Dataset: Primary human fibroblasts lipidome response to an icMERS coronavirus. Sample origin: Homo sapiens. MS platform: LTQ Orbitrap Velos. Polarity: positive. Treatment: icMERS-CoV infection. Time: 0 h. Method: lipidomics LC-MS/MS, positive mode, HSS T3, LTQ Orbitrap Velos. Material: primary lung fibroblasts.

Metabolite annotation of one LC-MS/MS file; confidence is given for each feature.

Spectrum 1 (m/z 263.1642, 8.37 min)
++++ (50-100%)	113.096 [C7H13O+] 141.091 [C8H13O2+] 165.091 [C10H13O2+] 177.091 [C11H13O2+] 191.107 [C12H15O2+] 263.163 [precursor]
+++ (15-50%)	99.080 [C6H11O+] 132.138 135.080 [C9H11O+] 149.060 [C9H9O2+] 207.102 [C12H15O3+] 217.122 [C14H17O2+] 217.159 [C15H21O+] 227.107 245.117 245.154 [C16H21O2+]
++ (4-15%)	175.112 [C12H15O+] 189.091 [C12H13O2+] 189.128 [C13H17O+] 193.049 202.122 205.122 [C13H17O2+]
Which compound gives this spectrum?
Likely formula C16H22O3 ([M+H]+, ion C16H23O3+).

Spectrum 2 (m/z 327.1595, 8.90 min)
++++ (50-100%)	205.086 [C12H13O3+]
+++ (15-50%)	149.060 [C9H9O2+] 309.148 [C20H21O3+]
++ (4-15%)	98.984 105.033 [C7H5O+] 177.055 [C10H9O3+]
+ (0-4%)	121.028 177.091 281.118
What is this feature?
The ion is C20H23O4+.

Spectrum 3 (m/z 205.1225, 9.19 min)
++++ (50-100%)	205.122 [precursor]
++ (4-15%)	135.081 [C9H11O+] 149.060 [C9H9O2+] 177.091 [C11H13O2+] 177.128 [C12H17O+]
+ (0-4%)	107.049 [C7H7O+] 121.029 [C7H5O2+] 121.101 [C9H13+] 131.086 [C10H11+] 135.117 [C10H15+] 147.081 [C10H11O+] 149.096 [C10H13O+] 149.133 [C11H17+] 159.080 [C11H11O+] 162.929 163.112 [C11H15O+] 163.148 177.055 187.112 [C13H15O+] 187.148 187.924 203.085
What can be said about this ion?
The ion is C13H17O2+.

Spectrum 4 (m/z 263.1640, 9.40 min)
++++ (50-100%)	141.091 [C8H13O2+] 263.164 [precursor]
+++ (15-50%)	132.138 149.060 [C9H9O2+] 189.128 [C13H17O+] 207.102 [C12H15O3+] 217.122 [C14H17O2+] 245.155
++ (4-15%)	95.085 [C7H11+] 105.033 [C7H5O+] 123.080 [C8H11O+] 135.080 [C9H11O+] 149.096 [C10H13O+] 165.091 [C10H13O2+] 175.112 [C12H15O+] 189.091 [C12H13O2+] 203.144 [C14H19O+] 216.146 217.163 233.154 [C15H21O2+] 244.141 245.191
Annotation?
The ion is C16H23O3+.

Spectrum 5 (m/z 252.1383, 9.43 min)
++++ (50-100%)	220.112 [C16H14N+] 252.138 [precursor]
+++ (15-50%)	117.070 [C9H9+]
+ (0-4%)	149.060 150.063
Annotation?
The ion is C17H18NO+.

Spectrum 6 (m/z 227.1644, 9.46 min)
++++ (50-100%)	105.033 [C7H5O+] 109.101 [C8H13+] 191.180
+++ (15-50%)	95.085 [C7H11+] 107.085 [C8H11+] 121.101 [C9H13+] 123.117 [C9H15+] 135.117 [C10H15+] 137.132 [C10H17+] 139.075 [C8H11O2+] 149.060 149.132 [C11H17+] 151.148 [C11H19+] 153.091 [C9H13O2+] 199.075 199.112 209.153 [C13H21O2+] 209.190
++ (4-15%)	100.112 127.075 [C7H11O2+] 165.163 [C12H21+] 167.106 [C10H15O2+]
Which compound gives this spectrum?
Likely formula C13H22O3 ([M+H]+, ion C13H23O3+).

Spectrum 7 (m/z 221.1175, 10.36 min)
++++ (50-100%)	221.118 [precursor]
+++ (15-50%)	193.123 [C12H17O2+]
++ (4-15%)	137.060 [C8H9O2+] 165.055 [C9H9O3+]
+ (0-4%)	125.060 [C7H9O2+] 133.101 [C10H13+] 151.076 151.112 [C10H15O+] 163.076 165.092 175.112 [C12H15O+]
Identity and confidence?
The ion is C13H17O3+.

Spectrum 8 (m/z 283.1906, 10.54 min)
++++ (50-100%)	165.164 [C12H21+] 209.154 [C13H21O2+]
+++ (15-50%)	109.101 [C8H13+] 123.117 [C9H15+] 151.148 [C11H19+] 163.148 [C12H19+] 181.086 [C10H13O3+] 191.143 [C13H19O+] 205.159 [C14H21O+] 233.154 [C15H21O2+] 251.165 [C15H23O3+]
++ (4-15%)	95.085 [C7H11+] 121.101 [C9H13+] 135.081 [C9H11O+] 139.076 [C8H11O2+] 149.096 [C10H13O+] 153.091 [C9H13O2+] 157.050 [C7H9O4+] 167.070 [C9H11O3+] 181.159 [C12H21O+] 207.138 [C13H19O2+] 265.179 [C16H25O3+]
What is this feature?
Likely formula C16H26O4 ([M+H]+, ion C16H27O4+).

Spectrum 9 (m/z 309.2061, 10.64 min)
++++ (50-100%)	221.118 [C13H17O3+] 253.144 [C14H21O4+]
+++ (15-50%)	115.039 [C5H7O3+] 309.206 [precursor]
++ (4-15%)	165.055 [C9H9O3+] 175.112 [C12H15O+] 193.123 [C12H17O2+] 197.081 [C10H13O4+] 203.107 277.180 [C17H25O3+]
+ (0-4%)	121.101 133.101 161.096 179.107 249.185
Annotation?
The ion is C18H29O4+.

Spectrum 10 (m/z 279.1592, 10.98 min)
++++ (50-100%)	109.101 [C8H13+] 137.096 [C9H13O+] 149.024 [C8H5O3+] 191.107 [C12H15O2+] 223.134 [C13H19O3+] 261.222
+++ (15-50%)	95.085 [C7H11+] 121.101 [C9H13+] 123.081 [C8H11O+] 123.117 [C9H15+] 135.117 [C10H15+] 139.112 [C9H15O+] 149.060 [C9H9O2+] 149.133 [C11H17+] 151.112 [C10H15O+] 151.148 [C11H19+] 163.112 [C11H15O+] 177.128 [C12H17O+] 193.159 [C13H21O+] 205.160 [C14H21O+] 219.175 261.185
What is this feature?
Likely formula C16H22O4 ([M+H]+, ion C16H23O4+).
Ranked candidates for C16H22O4 [M+H]+: Dibutyl phthalate, CCCCOC(=O)c1ccccc1C(=O)OCCCC: 0.19; Diisobutyl phthalate, CC(C)COC(=O)c1ccccc1C(=O)OCC(C)C: 0.12; not listed: 0.69

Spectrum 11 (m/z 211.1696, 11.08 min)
++++ (50-100%)	211.169 [precursor]
+++ (15-50%)	165.164 [C12H21+]
++ (4-15%)	95.085 [C7H11+] 109.101 [C8H13+] 123.117 [C9H15+] 127.075 [C7H11O2+]
+ (0-4%)	95.049 [C6H7O+] 97.101 [C7H13+] 109.065 [C7H9O+] 111.117 [C8H15+] 113.060 [C6H9O2+] 123.080 [C8H11O+] 132.052 137.096 [C9H13O+] 137.133 [C10H17+] 141.091 [C8H13O2+] 143.107 151.112 [C10H15O+] 151.148 [C11H19+] 155.107 [C9H15O2+] 193.159 [C13H21O+]
Annotation?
Likely formula C13H22O2 ([M+H]+, ion C13H23O2+).
Ranked candidates for C13H22O2 [M+H]+: 2-heptyl-3,4-dimethyl-2H-furan-5-one, CCCCCCCC1OC(=O)C(C)=C1C: 0.17; 5-methyl-3-(5-methylheptyl)furan-2(5H)-one, CCC(C)CCCCC1=CC(C)OC1=O: 0.04; 3-nonylideneoxolan-2-one, CCCCCCCCC=C1CCOC1=O: 0.03; not listed: 0.76

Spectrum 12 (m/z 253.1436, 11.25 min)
++++ (50-100%)	221.117 [C13H17O3+]
+++ (15-50%)	193.122 [C12H17O2+] 253.142 [precursor]
++ (4-15%)	115.039 [C5H7O3+] 133.101 [C10H13+] 165.055 [C9H9O3+] 179.107 [C11H15O2+]
+ (0-4%)	121.101 137.059 175.112 235.205
Which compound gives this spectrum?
Likely formula C14H20O4 ([M+H]+, ion C14H21O4+).
Ranked candidates for C14H20O4 [M+H]+: COC(=O)CCC(=O)C1=C(C)C(=O)CCC1(C)C (in silico): 0.09; COC(=O)C1(C)CC2C(=O)CC1(C)C(=O)C2(C)C: 0.07; not listed: 0.84

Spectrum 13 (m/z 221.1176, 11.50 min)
++++ (50-100%)	221.118 [precursor]
+++ (15-50%)	165.055 [C9H9O3+]
++ (4-15%)	179.107 [C11H15O2+]
+ (0-4%)	137.060 149.060 [C9H9O2+] 161.096 165.091 [C10H13O2+] 175.112 [C12H15O+] 175.148 193.123 [C12H17O2+] 203.107 [C13H15O2+] 203.143
Identity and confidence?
The ion is C13H17O3+.

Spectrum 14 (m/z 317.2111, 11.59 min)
++++ (50-100%)	149.060 [C9H9O2+]
+++ (15-50%)	317.210 [precursor]
++ (4-15%)	121.028 [C7H5O2+] 135.080 [C9H11O+] 153.128 [C10H17O+] 187.112 [C13H15O+] 191.107 [C12H15O2+] 259.169 [C17H23O2+] 289.216 [C19H29O2+]
+ (0-4%)	95.085 97.065 109.101 135.117 175.112 177.091 215.143 217.123 271.206 299.200
Identity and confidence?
The ion is C20H29O3+.

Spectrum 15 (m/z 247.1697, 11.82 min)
++++ (50-100%)	247.169 [precursor]
+++ (15-50%)	177.091 [C11H13O2+]
++ (4-15%)	149.060 [C9H9O2+] 191.107 [C12H15O2+] 201.128 [C14H17O+] 203.143 [C14H19O+] 229.159 [C16H21O+]
+ (0-4%)	107.086 125.096 [C8H13O+] 135.081 149.096 [C10H13O+] 159.081 163.076 [C10H11O2+] 173.096 [C12H13O+] 175.112 [C12H15O+] 187.112 189.128 200.120 219.138
Identity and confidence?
The ion is C16H23O2+.

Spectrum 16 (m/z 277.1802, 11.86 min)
++++ (50-100%)	165.091 [C10H13O2+] 277.180 [precursor]
+++ (15-50%)	149.060 [C9H9O2+] 155.107 [C9H15O2+] 235.170 [C15H23O2+] 259.169 [C17H23O2+]
++ (4-15%)	135.080 [C9H11O+] 151.076 [C9H11O2+] 191.070 [C11H11O3+] 203.143 [C14H19O+] 209.130 221.117 [C13H17O3+]
+ (0-4%)	109.101 [C8H13+] 113.060 [C6H9O2+] 137.096 [C9H13O+] 161.096 [C11H13O+] 175.112 [C12H15O+] 177.127 [C12H17O+] 183.117 [C14H15+] 221.154 [C14H21O2+] 231.174 [C16H23O+] 259.205
Annotation?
The ion is C17H25O3+.

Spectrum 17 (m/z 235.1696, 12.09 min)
++++ (50-100%)	235.170 [precursor]
+++ (15-50%)	151.075 [C9H11O2+] 165.091 [C10H13O2+] 179.107 [C11H15O2+]
++ (4-15%)	97.101 [C7H13+] 123.044 [C7H7O2+] 137.060 [C8H9O2+] 161.096 [C11H13O+] 189.164 [C14H21+] 193.122 [C12H17O2+] 207.174 [C14H23O+] 217.159 [C15H21O+]
+ (0-4%)	111.117 [C8H15+] 119.086 [C9H11+] 133.101 [C10H13+] 137.096 [C9H13O+] 139.076 [C8H11O2+] 147.081 [C10H11O+] 151.112 [C10H15O+] 175.112 [C12H15O+] 179.143 [C12H19O+] 193.159 [C13H21O+]
Annotation?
Likely formula C15H22O2 ([M+H]+, ion C15H23O2+).

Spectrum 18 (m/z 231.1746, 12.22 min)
++++ (50-100%)	231.174 [precursor]
++ (4-15%)	135.081 [C9H11O+] 161.096 [C11H13O+] 175.112 [C12H15O+] 189.128 [C13H17O+]
+ (0-4%)	109.101 [C8H13+] 133.065 [C9H9O+] 147.081 [C10H11O+] 149.096 [C10H13O+] 175.149 [C13H19+] 203.143 [C14H19O+]
What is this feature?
The ion is C16H23O+.

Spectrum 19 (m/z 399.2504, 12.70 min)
++++ (50-100%)	199.073 [C6H16O5P+]
+++ (15-50%)	101.096 [C6H13O+ from *CCOCCCC] 143.011 [C2H8O5P+] 299.162 [C12H28O6P+ from *OP(=O)(OCCOCCCC)OCCOCCCC]
++ (4-15%)	98.984 [H4O4P+] 125.000 [C2H6O4P+]
+ (0-4%)	243.099 [C8H20O6P+]
What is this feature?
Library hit: Tri(butoxyethyl)phosphate; C18H39O7P; [M+H]+; CCCCOCCOP(=O)(OCCOCCCC)OCCOCCCC.

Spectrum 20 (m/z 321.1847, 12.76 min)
++++ (50-100%)	105.070 [C8H9+] 119.086 [C9H11+]
++ (4-15%)	91.054 [C7H7+] 105.034 [C7H5O+] 139.075 [C8H11O2+] 149.060 [C9H9O2+] 157.101 [C12H13+] 171.117 [C13H15+] 201.091 [C13H13O2+] 233.132 [C18H17+]
+ (0-4%)	109.101 123.117 137.096 143.085 173.097 185.096 197.133 203.107 225.127 243.137 275.178 321.182 [precursor]
What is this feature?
The ion is C22H25O2+.

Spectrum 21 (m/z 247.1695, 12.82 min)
++++ (50-100%)	247.170 [precursor]
+++ (15-50%)	163.112 [C11H15O+] 229.159 [C16H21O+]
++ (4-15%)	135.081 [C9H11O+] 149.060 [C9H9O2+] 173.096 [C12H13O+] 177.091 [C11H13O2+] 191.107 [C12H15O2+] 201.128 [C14H17O+]
+ (0-4%)	107.085 [C8H11+] 125.096 [C8H13O+] 147.081 [C10H11O+] 149.096 [C10H13O+] 159.081 [C11H11O+] 161.096 [C11H13O+] 163.075 [C10H11O2+] 175.112 [C12H15O+] 187.112 [C13H15O+] 189.128 [C13H17O+] 200.120 [C14H16O+•] 205.123 [C13H17O2+] 219.138 [C14H19O2+]
Identity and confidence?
Likely formula C16H22O2 ([M+H]+, ion C16H23O2+).

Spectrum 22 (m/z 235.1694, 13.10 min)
++++ (50-100%)	235.170 [precursor]
+++ (15-50%)	151.075 [C9H11O2+] 165.091 [C10H13O2+] 179.107 [C11H15O2+]
++ (4-15%)	97.101 [C7H13+] 123.044 [C7H7O2+] 137.060 [C8H9O2+] 147.081 [C10H11O+] 161.096 [C11H13O+] 175.112 [C12H15O+] 189.164 [C14H21+] 193.122 [C12H17O2+] 207.174 [C14H23O+] 217.159 [C15H21O+]
+ (0-4%)	111.117 [C8H15+] 119.086 [C9H11+] 125.060 [C7H9O2+] 128.954 133.101 [C10H13+] 135.081 [C9H11O+] 139.076 [C8H11O2+] 193.159 [C13H21O+]
Which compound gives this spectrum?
The ion is C15H23O2+.

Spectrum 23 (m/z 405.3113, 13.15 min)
++++ (50-100%)	170.141
+++ (15-50%)	169.134 [C9H17N2O+] 405.311 [precursor]
++ (4-15%)	155.118 [C8H15N2O+] 219.138 [C14H19O2+]
+ (0-4%)	151.123 292.191
Which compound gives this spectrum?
Ion C24H41N2O3+; neutral C24H40N2O3, RDBE 6; structure open.

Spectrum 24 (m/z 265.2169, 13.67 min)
++++ (50-100%)	265.216 [precursor]
++ (4-15%)	109.101 [C8H13+] 135.117 [C10H15+] 139.075 [C8H11O2+] 153.091 [C9H13O2+] 167.107 [C10H15O2+] 181.122 [C11H17O2+] 195.138 [C12H19O2+] 209.140 209.152 219.211 [C16H27+] 222.977 223.978 247.206 [C17H27O+]
+ (0-4%)	111.117 [C8H15+] 121.101 [C9H13+] 137.132 [C10H17+] 138.055 139.058 149.132 [C11H17+] 207.174 [C14H23O+] 247.243
Annotation?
The ion is C17H29O2+.

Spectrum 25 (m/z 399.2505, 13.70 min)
++++ (50-100%)	199.073 [C6H16O5P+]
+++ (15-50%)	143.010 [C2H8O5P+] 299.162 [C12H28O6P+ from *OP(=O)(OCCOCCCC)OCCOCCCC]
++ (4-15%)	98.984 [H4O4P+] 101.096 [C6H13O+ from *CCOCCCC] 125.000 [C2H6O4P+] 243.100 [C8H20O6P+]
Best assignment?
C18H39O7P, seen as [M+H]+. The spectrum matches Tri(butoxyethyl)phosphate, CCCCOCCOP(=O)(OCCOCCCC)OCCOCCCC (MSI level 2).
